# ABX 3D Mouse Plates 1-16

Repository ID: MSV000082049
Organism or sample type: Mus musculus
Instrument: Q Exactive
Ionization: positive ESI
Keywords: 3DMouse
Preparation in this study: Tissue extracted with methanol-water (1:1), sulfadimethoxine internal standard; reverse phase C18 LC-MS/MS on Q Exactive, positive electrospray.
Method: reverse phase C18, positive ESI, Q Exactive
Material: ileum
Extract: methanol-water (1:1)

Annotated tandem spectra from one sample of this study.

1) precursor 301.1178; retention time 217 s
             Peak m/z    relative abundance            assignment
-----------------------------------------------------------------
               70.065                    64              C4H8N+
              146.060                   136 C9H8NO+ loss of C7H9NO3
              227.118                   147 C14H15N2O+ loss of C2H2O3
              240.090                    81
              241.098                   268 C14H13N2O2+ loss of C2H4O2
              255.113                   999 C15H15N2O2+ loss of CH2O2
              283.107                   227 C16H15N2O3+ loss of H2O
              301.118                   131           precursor
Result: C16H17N2O4+; most likely C16H16N2O4 as [M+H]+. No structure assigned. Confidence 0.84.
Structure candidates for C16H16N2O4 [M+H]+, most likely first: C=CC1=C(C)C(=CC2=C(C)C(=CCC(=O)O)C(=O)N2)NC1=O (in silico), p=0.05; C=CC1=C(C)C(=O)NC1=CC1=C(C)C(=CCC(=O)O)C(=O)N1 (in silico), p=0.05; none of these, p=0.90

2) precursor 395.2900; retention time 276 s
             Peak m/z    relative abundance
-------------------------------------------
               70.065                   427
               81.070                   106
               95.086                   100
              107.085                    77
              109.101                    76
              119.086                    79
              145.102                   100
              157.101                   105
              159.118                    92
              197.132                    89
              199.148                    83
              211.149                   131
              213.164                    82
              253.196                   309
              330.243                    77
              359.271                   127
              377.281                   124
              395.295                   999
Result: No annotation.

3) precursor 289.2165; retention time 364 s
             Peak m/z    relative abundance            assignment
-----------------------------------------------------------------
               55.055                    95               C4H7+
               81.070                   150               C6H9+
               90.977                    81
               91.055                    82 C7H7+ loss of C12H22O2
               95.086                   255 C7H11+ loss of C12H18O2
              105.070                    97 C8H9+ loss of C11H20O2
              107.086                   144 C8H11+ loss of C11H18O2
              119.086                   161 C9H11+ loss of C10H18O2
              121.065                    93 C8H9O+ loss of C11H20O
              133.101                    89 C10H13+ loss of C9H16O2
              147.116                   112 C11H15+ loss of C8H14O2
              161.132                   113 C12H17+ loss of C7H12O2
              177.128                   260 C12H17O+ loss of C7H12O
              184.074                    91
              187.148                   111 C14H19+ loss of C5H10O2
              240.100                    89
              261.221                   297 C18H29O+ loss of CO
              289.217                   999           precursor
Result: The ion is best explained as C19H29O2+.

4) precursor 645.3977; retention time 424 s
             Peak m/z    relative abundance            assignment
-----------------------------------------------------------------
              199.022                   115           C6H8NaO6+
              469.366                   999 C29H50NaO3+ loss of C6H8O6
              470.370                   161
              645.396                    66           precursor
Result: C35H58NaO9+; most likely C35H58O9 as [M+Na]+. No structure assigned. Confidence 0.96.
